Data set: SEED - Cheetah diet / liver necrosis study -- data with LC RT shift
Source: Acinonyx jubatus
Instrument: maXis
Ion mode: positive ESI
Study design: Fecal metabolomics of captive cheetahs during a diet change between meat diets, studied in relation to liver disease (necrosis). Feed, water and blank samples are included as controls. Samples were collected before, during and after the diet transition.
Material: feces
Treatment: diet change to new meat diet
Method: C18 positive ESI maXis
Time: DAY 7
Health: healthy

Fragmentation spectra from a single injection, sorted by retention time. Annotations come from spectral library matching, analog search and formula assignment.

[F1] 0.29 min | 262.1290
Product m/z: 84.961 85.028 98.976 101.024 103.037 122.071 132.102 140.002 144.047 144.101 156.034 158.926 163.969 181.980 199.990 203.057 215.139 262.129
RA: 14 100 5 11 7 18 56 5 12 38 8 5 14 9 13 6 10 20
annotation: - [C4H5O2+] - [C4H5O3+] - - [C6H14NO2+] - - [C7H14NO2+] - - - - - - - [C11H20NO6+ (precursor)]
Lipid: CAR 4:1;O2 (C11H19NO6, [M+H]+). The places of the oxygens and of any double bond are not determined.

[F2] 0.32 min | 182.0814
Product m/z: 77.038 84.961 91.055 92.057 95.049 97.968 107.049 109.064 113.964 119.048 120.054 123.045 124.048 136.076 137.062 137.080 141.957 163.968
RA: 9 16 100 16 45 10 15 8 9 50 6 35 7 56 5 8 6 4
annotation: - - [C7H7+ benzyl/tropylium] - [C6H7O+ (*c1ccc(O)cc1)] - [C7H7O+ hydroxybenzyl] - - [C8H7O+ (loss of CH5NO2)] - [C7H7O2+ (loss of C2H5NO)] - [C8H10NO+ tyrosine immonium] - - - -
Neutral formula C9H11NO3 ([M+H]+); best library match Tyrosine, SMILES O=C(O)C(N)Cc1ccc(O)cc1.

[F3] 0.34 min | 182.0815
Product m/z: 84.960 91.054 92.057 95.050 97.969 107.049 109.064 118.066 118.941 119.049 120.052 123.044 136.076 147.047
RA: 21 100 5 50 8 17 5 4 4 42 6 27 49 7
annotation: - [C7H7+ benzyl/tropylium] - [C6H7O+ (*c1ccc(O)cc1)] - [C7H7O+ hydroxybenzyl] [C7H9O+ (*Cc1ccc(O)cc1)] - - [C8H7O+ (loss of CH5NO2)] - [C7H7O2+ (loss of C2H5NO)] [C8H10NO+ tyrosine immonium] -
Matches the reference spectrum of Tyrosine. Formula C9H11NO3, ion [M+H]+, structure NC(Cc1ccc(O)cc1)C(=O)O.

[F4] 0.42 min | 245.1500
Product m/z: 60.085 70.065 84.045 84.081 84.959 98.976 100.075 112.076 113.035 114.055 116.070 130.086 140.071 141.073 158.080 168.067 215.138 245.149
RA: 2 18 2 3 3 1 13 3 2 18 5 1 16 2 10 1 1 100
annotation: - [C4H8N+] [C4H6NO+] [C5H10N+] - - [C5H10NO+] [C6H10NO+] [C4H5N2O2+] [C5H8NO2+] [C5H10NO2+] [C6H12NO2+] [C7H10NO2+] - [C7H12NO3+ (loss of C4H9NO)] - - [C11H21N2O4+ (precursor)]
Ion C11H21N2O4+, likely [M]+ of C11H21N2O4; structure open. Estimated probability 0.93.
Possible structures for C11H21N2O4 [M]+ (probability): C[N+](C)(C)C(CO)C(=O)N1CCCC1C(=O)O (in silico), p=18% | other, p=82%

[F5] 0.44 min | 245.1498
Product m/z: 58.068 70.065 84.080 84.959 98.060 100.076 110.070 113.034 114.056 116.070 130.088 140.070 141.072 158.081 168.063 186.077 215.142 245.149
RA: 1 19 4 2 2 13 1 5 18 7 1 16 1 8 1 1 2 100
annotation: - [C4H8N+] [C5H10N+] - [C5H8NO+] [C5H10NO+] - [C4H5N2O2+] [C5H8NO2+] [C5H10NO2+] - [C7H10NO2+] - [C7H12NO3+ (loss of C4H9NO)] - [C8H12NO4+ (loss of C3H9N)] - [C11H21N2O4+ (precursor)]
Ion C11H21N2O4+, likely [M]+ of C11H21N2O4; structure open. Estimated probability 0.92.
Possible structures for C11H21N2O4 [M]+ (probability): C[N+](C)(C)C(CO)C(=O)N1CCCC1C(=O)O (in silico), p=18% | other, p=82%

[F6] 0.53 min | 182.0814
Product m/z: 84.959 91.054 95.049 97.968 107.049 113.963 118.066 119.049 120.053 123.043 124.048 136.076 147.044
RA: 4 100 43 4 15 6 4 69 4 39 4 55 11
annotation: - [C7H7+ benzyl/tropylium] [C6H7O+ (*c1ccc(O)cc1)] - [C7H7O+ hydroxybenzyl] - - [C8H7O+ (loss of CH5NO2)] - [C7H7O2+ (loss of C2H5NO)] - [C8H10NO+ tyrosine immonium] -
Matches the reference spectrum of Tyrosine. Formula C9H11NO3, ion [M+H]+, structure NC(Cc1ccc(O)cc1)C(=O)O.

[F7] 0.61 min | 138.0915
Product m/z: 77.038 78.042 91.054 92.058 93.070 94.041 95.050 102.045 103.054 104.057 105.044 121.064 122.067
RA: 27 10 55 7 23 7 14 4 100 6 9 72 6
annotation: [C6H5+ phenyl] - [C7H7+ benzyl/tropylium] - [C7H9+ (loss of CH3NO)] - [C6H7O+ (loss of C2H5N)] - [C8H7+ (loss of H2O + NH3)] - - [C8H9O+ (loss of NH3)] -
Putatively Tyramine (C8H11NO, [M+H]+): NCCc1ccc(O)cc1

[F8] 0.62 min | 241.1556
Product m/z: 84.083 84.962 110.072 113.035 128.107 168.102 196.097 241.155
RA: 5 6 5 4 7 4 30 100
annotation: - - - [C4H5N2O2+] [C7H14NO+] [C9H14NO2+ (loss of C3H7NO)] [C10H14NO3+ (loss of C2H7N)] [C12H21N2O3+ (precursor)]
The ion is C12H21N2O3+. Estimated probability 0.95.

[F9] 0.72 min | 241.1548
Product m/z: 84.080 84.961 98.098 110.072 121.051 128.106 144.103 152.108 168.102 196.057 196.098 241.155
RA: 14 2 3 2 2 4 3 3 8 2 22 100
annotation: [C5H10N+] - - - - [C7H14NO+] - - [C9H14NO2+ (loss of C3H7NO)] - [C10H14NO3+ (loss of C2H7N)] [C12H21N2O3+ (precursor)]
The ion is C12H21N2O3+. Estimated probability 0.95.

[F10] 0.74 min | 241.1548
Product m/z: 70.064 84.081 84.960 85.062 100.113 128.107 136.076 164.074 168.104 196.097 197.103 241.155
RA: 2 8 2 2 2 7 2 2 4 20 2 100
annotation: [C4H8N+] [C5H10N+] - - - [C7H14NO+] [C8H10NO+] - - [C10H14NO3+ (loss of C2H7N)] - [C12H21N2O3+ (precursor)]
The ion is C12H21N2O3+. Estimated probability 0.95.

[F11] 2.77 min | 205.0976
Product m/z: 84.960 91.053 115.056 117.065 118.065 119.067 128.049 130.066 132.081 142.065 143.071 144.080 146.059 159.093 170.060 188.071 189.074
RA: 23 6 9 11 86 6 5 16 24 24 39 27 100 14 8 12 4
annotation: - - - [C4H9N2O2+ (loss of C7H4)] [C8H8N+ (*c1c[nH]c2ccccc12)] - - - [C9H10N+ (*Cc1c[nH]c2ccccc12)] [C10H8N+ (loss of CH5NO2)] - [C10H10N+ (loss of CH3NO2)] [C9H8NO+ (loss of C2H5NO)] [C10H11N2+ tryptophan immonium] [C11H8NO+ (loss of H2O + NH3)] [C11H10NO2+ (loss of NH3)] -
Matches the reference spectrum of Tryptophan. Formula C11H12N2O2, ion [M+H]+, structure NC(Cc1c[nH]c2ccccc12)C(=O)O.

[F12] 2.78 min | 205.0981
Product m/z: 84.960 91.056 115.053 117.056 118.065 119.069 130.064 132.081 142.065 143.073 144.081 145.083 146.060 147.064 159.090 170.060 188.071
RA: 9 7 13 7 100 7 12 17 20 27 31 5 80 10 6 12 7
annotation: - - - - [C8H8N+ (*c1c[nH]c2ccccc12)] - - [C9H10N+ (*Cc1c[nH]c2ccccc12)] [C10H8N+ (loss of CH5NO2)] [C10H9N+•] [C10H10N+ (loss of CH3NO2)] - [C9H8NO+ (loss of C2H5NO)] - - [C11H8NO+ (loss of H2O + NH3)] [C11H10NO2+ (loss of NH3)]
[M+H]+ of Tryptophan (C11H12N2O2); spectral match. NC(Cc1c[nH]c2ccccc12)C(=O)O

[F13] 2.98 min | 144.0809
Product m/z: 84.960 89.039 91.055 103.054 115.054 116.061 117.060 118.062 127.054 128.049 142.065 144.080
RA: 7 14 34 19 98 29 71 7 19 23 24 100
annotation: - [C7H5+ (loss of C3H5N)] [C7H7+ (loss of C3H3N)] [C8H7+ (loss of C2H3N)] [C9H7+ (loss of CH3N)] [C9H8+•] - - [C10H7+ (loss of NH3)] [C9H6N+ (loss of CH4)] - [C10H10N+ (precursor)]
The ion is C10H10N+. Estimated probability 1.00.

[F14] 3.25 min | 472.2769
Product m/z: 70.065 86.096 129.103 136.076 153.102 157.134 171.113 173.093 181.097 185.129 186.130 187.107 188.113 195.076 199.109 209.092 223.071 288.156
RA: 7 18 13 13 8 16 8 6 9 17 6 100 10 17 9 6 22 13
annotation: [C4H8N+] [C5H12N+] [C6H13N2O+] [C8H10NO+] [C8H13N2O+] [C8H17N2O+] [C8H15N2O2+] [C7H13N2O3+] [C9H13N2O2+] [C9H17N2O2+] - [C8H15N2O3+] - [C9H11N2O3+] [C9H15N2O3+] [C10H13N2O3+] [C10H11N2O4+] [C12H22N3O5+]
Ion C21H38N5O7+, likely [M+H]+ of C21H37N5O7; structure open. Estimated probability 0.90.
Possible structures for C21H37N5O7 [M+H]+ (probability): CC(C)CC(N)C(=O)NC(C)C(=O)NC(C(=O)N1CCCC1C(=O)NC(C)C(=O)O)C(C)O (in silico), p=8% | CCC(C)C(N)C(=O)NC(C)C(=O)NC(C(=O)N1CCCC1C(=O)NC(C)C(=O)O)C(C)O (in silico), p=3% | other, p=89%

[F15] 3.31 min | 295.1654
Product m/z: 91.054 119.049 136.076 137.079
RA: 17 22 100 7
annotation: [C7H7+] [C8H7O+] [C8H10NO+] -
H-Tyr-Leu-OH, CC(C)CC(NC(=O)C(N)Cc1ccc(O)cc1)C(=O)O or a close isomer (C15H22N2O4, [M+H]+). Estimated probability 0.95.
Possible structures for C15H22N2O4 [M+H]+ (probability): H-Tyr-Leu-OH, CC(C)CC(NC(=O)C(N)Cc1ccc(O)cc1)C(=O)O, p=40% | H-Tyr-Ile-OH, CCC(C)C(NC(=O)C(N)Cc1ccc(O)cc1)C(=O)O, p=9% | other, p=51%

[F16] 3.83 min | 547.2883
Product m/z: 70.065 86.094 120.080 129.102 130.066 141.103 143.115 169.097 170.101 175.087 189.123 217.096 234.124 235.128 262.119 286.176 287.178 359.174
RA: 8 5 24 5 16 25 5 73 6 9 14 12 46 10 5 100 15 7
annotation: [C4H8N+] - [C8H10N+] [C6H13N2O+] - [C7H13N2O+] - [C8H13N2O2+] - [C10H11N2O+] [C8H17N2O3+] [C12H13N2O2+] [C12H16N3O2+] - [C13H16N3O3+] [C13H24N3O4+] - -
Ion C26H39N6O7+, likely [M+H]+ of C26H38N6O7; structure open. Estimated probability 0.98.
Possible structures for C26H38N6O7 [M+H]+ (probability): CC(NC(=O)C1CCCN1C(=O)C(Cc1ccccc1)NC(=O)C(N)CC(N)=O)C(=O)NC(C(=O)O)C(C)C (in silico), p=23% | other, p=77%

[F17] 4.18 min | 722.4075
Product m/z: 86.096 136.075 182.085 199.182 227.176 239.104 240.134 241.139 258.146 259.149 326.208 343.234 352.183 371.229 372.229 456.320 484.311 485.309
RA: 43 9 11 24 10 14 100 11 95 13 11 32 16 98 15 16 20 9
annotation: [C5H12N+] [C8H10NO+] - - [C12H23N2O2+] [C12H11N6+] [C11H18N3O3+] - - - - [C16H31N4O4+] [C12H26N5O7+] - - - - -
Ion C34H56N7O10+, likely [M+H]+ of C34H55N7O10; structure open. Estimated probability 0.95.

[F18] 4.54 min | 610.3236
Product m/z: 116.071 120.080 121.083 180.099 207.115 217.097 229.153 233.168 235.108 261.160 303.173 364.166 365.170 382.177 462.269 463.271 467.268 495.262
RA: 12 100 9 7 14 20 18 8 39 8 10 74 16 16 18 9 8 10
annotation: [C5H10NO2+] [C8H10N+] - [C5H14N3O4+] - [C12H13N2O2+] - - [C12H15N2O3+] [C15H21N2O2+] - [C21H22N3O3+] - [C21H24N3O4+] - - [C31H35N2O2+] -
Ion C32H44N5O7+, likely [M+H]+ of C32H43N5O7; structure open. Estimated probability 0.98.
Possible structures for C32H43N5O7 [M+H]+ (probability): CC(C)CC(NC(=O)C(Cc1ccccc1)NC(=O)C(CO)NC(=O)C(N)Cc1ccccc1)C(=O)N1CCCC1C(=O)O (in silico), p=14% | CCC(C)C(NC(=O)C(Cc1ccccc1)NC(=O)C(CO)NC(=O)C(N)Cc1ccccc1)C(=O)N1CCCC1C(=O)O (in silico), p=10% | other, p=76%

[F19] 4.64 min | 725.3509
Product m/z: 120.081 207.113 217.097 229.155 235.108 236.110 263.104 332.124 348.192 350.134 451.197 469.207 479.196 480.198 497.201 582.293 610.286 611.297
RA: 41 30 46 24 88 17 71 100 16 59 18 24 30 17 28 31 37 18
annotation: [C8H10N+] [C11H15N2O2+] [C12H13N2O2+] [C11H21N2O3+] [C12H15N2O3+] - [C14H11N6+] [C16H18N3O5+] [C18H26N3O4+] [C16H20N3O6+] - - [C27H29NO7+•] [C22H30N3O9+] - [C30H40N5O7+] [C31H40N5O8+] -
Ion C36H49N6O10+, likely [M+H]+ of C36H48N6O10; structure open. Estimated probability 0.99.

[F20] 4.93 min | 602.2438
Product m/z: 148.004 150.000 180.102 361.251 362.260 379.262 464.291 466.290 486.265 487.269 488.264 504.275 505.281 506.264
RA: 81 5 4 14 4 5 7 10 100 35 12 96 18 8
annotation: [C2H7NNaO3S+] - - - - - - - [C25H42O7S+•] - - [C26H43NNaO5S+ (loss of H2O4S)] [C25H45O8S+ (loss of CNNaOS)] -
Level 2: C26H45NO9S2 | [M+Na]+ | CC(CCC(=O)NCCS(=O)(=O)O)C1CCC2C3CCC4CC(OS(=O)(=O)O)CCC4(C)C3CC(O)C12C

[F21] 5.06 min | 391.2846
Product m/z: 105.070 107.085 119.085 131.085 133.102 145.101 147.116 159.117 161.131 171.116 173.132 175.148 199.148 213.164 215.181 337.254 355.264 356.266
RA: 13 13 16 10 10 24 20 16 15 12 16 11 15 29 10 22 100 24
annotation: [C8H9+] [C8H11+] [C9H11+] [C10H11+] [C10H13+] [C11H13+] [C11H15+] [C12H15+] - [C13H15+] [C13H17+] [C13H19+] [C15H19+] [C16H21+] - - [C24H35O2+ (loss of 2 H2O)] -
Neutral formula C24H40O5 ([M+H-H2O]+); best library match cholic acid, SMILES CC(CCC(=O)O)C1CCC2C3C(O)CC4CC(O)CCC4(C)C3CC(O)C12C. Alternative with the same formula: 3a,4b,7a-trihydroxy-5b-cholanoic acid (CC(CCC(=O)O)C1CCC2C3C(O)CC4C(O)C(O)CCC4(C)C3CCC12C).

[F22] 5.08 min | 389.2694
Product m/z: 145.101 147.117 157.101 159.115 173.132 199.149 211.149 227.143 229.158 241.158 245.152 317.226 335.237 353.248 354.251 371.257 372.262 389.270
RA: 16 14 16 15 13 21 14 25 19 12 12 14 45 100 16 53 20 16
annotation: [C11H13+] [C11H15+] [C12H13+] - [C13H17+] [C15H19+] - [C16H19O+] [C16H21O+] [C17H21O+] - [C24H29+ (loss of H8O4)] [C24H31O+ (loss of 3 H2O)] [C24H33O2+ (loss of 2 H2O)] - [C24H35O3+ (loss of H2O)] - [C24H37O4+ (precursor)]
The ion is C24H37O4+. Estimated probability 1.00.
Possible structures (probability): 3beta-Hydroxy-11-oxo-5beta-chol-8-en-24-oic Acid, CC(CCC(=O)O)C1CCC2C3=C(C(=O)CC21C)C1(C)CCC(O)CC1CC3 as [M+H]+, p=4% | 3,12-Diketocholanic acid, CC(CCC(=O)O)C1CCC2C3CCC4CC(=O)CCC4(C)C3CC(=O)C12C as [M+H]+, p=4% | 3beta,7alpha,12alpha-Trihydroxychol-5-en-24-oic Acid, CC(CCC(=O)O)C1CCC2C3C(O)C=C4CC(O)CCC4(C)C3CC(O)C12C as [M+H-H2O]+, p=3% | other, p=89%

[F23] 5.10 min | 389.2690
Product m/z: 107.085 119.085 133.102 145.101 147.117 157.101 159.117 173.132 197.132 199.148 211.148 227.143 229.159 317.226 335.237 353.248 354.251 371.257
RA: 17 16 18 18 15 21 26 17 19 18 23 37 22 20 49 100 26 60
annotation: [C8H11+] [C9H11+] [C10H13+] [C11H13+] [C11H15+] [C12H13+] [C12H15+] [C13H17+] [C15H17+] [C15H19+] [C16H19+] [C16H19O+] [C16H21O+] [C24H29+ (loss of H8O4)] [C24H31O+ (loss of 3 H2O)] [C24H33O2+ (loss of 2 H2O)] - [C24H35O3+ (loss of H2O)]
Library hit: 3alpha,6beta,7beta,12alpha-Tetrahydroxy-5beta-cholan-24-oic Acid; C24H40O6; [M+H-2H2O]+; CC12C(O)CC3C(C(O)C(O)C4CC(O)CCC43C)C1CCC2C(C)CCC(=O)O. Could also be 2b-Hydroxycholate (CC(CCC(=O)O)C1CCC2C3C(O)CC4CC(O)C(O)CC4(C)C3CC(O)C12C).

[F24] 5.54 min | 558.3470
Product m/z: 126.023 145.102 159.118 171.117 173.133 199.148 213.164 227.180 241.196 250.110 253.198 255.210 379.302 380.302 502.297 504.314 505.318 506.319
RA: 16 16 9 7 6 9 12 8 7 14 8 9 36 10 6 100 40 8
annotation: [C2H8NO3S+] [C11H13+] [C12H15+] [C13H15+] [C13H17+] [C15H19+] [C16H21+] [C17H23+] [C18H25+] [C10H20NO4S+] [C16H29S+] [C19H27+] [C24H43OS+] - - [C29H46NO4S+ (loss of 3 H2O)] - -
Ion C29H52NO7S+, likely [M+H]+ of C29H51NO7S; structure open. Estimated probability 0.90.
Possible structures for C29H51NO7S [M+H]+ (probability): CC(CCCC(C)C1CCC2C3C(O)CC4CC(O)CCC4(C)C3CC(O)C12C)C(=O)NCCS(=O)(=O)O, p=44% | other, p=56%

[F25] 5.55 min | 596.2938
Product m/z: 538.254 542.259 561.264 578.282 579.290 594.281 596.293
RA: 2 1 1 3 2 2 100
annotation: [C31H30F2N7+ (loss of C3H6O)] - - [C34H34F2N7+ (loss of H2O)] [C34H35F2N7+•] - [C34H36F2N7O+ (precursor)]
Formula only (level 4): C34H35F2N7O, [M+H]+.

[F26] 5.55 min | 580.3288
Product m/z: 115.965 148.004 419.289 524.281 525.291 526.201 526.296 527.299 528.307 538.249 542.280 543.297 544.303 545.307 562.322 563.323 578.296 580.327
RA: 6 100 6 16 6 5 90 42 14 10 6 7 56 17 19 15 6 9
annotation: - [C2H7NNaO3S+] - - [C28H45O7S+ (loss of CH6NNa)] - - - - - - - - - - [C29H50NNaO6S+•] - [C29H51NNaO7S+ (precursor)]
Ion C29H51NNaO7S+, likely [M+Na]+ of C29H51NO7S; structure open. Estimated probability 0.96.
Possible structures for C29H51NO7S [M+Na]+ (probability): CC(CCCC(C)C1CCC2C3C(O)CC4CC(O)CCC4(C)C3CC(O)C12C)C(=O)NCCS(=O)(=O)O, p=30% | other, p=70%

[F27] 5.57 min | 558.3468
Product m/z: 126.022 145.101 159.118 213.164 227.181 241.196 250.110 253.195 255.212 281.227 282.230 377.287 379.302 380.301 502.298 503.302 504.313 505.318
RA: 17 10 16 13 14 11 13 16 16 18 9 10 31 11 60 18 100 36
annotation: [C2H8NO3S+] [C11H13+] [C12H15+] [C16H21+] - [C18H25+] - [C19H25+] [C19H27+] [C21H29+] - [C24H41OS+] [C24H43OS+] [C19H42NO6+] - - [C29H46NO4S+ (loss of 3 H2O)] -
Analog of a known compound (CC(CCC(O)C(C)C(=O)NCCS(=O)(=O)O)C1CCC2C3C(O)CC4CC(O)CCC4(C)C3CC(O)C12C); mass difference -15.9949, -O. That gives C29H51NO7S ([M+H]+). Probably one oxygen fewer (a deoxy form); the site is not known. The formula is firmer than the structure.

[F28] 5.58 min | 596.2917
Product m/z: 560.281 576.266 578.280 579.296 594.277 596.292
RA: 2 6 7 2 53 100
annotation: - - [C26H44NO13+ (loss of H2O)] - - [C26H46NO14+ (precursor)]
Formula only (level 4): C26H45NO14, [M+H]+.

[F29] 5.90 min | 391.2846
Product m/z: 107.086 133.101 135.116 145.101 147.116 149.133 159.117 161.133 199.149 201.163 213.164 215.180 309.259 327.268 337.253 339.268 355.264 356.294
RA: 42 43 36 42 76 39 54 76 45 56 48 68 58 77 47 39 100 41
annotation: [C8H11+] [C10H13+] [C10H15+] [C11H13+] [C11H15+] [C11H17+] [C12H15+] [C12H17+] - [C15H21+] [C16H21+] [C16H23+] [C23H33+ (loss of CH6O4)] [C23H35O+ (loss of CH2O2 + H2O)] [C24H33O+ (loss of 3 H2O)] - [C24H35O2+ (loss of 2 H2O)] -
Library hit: 12-Ketolithocholic acid; C24H38O4; [M+H]+; CC(CCC(=O)O)C1CCC2C3CCC4CC(O)CCC4(C)C3CC(=O)C12C.
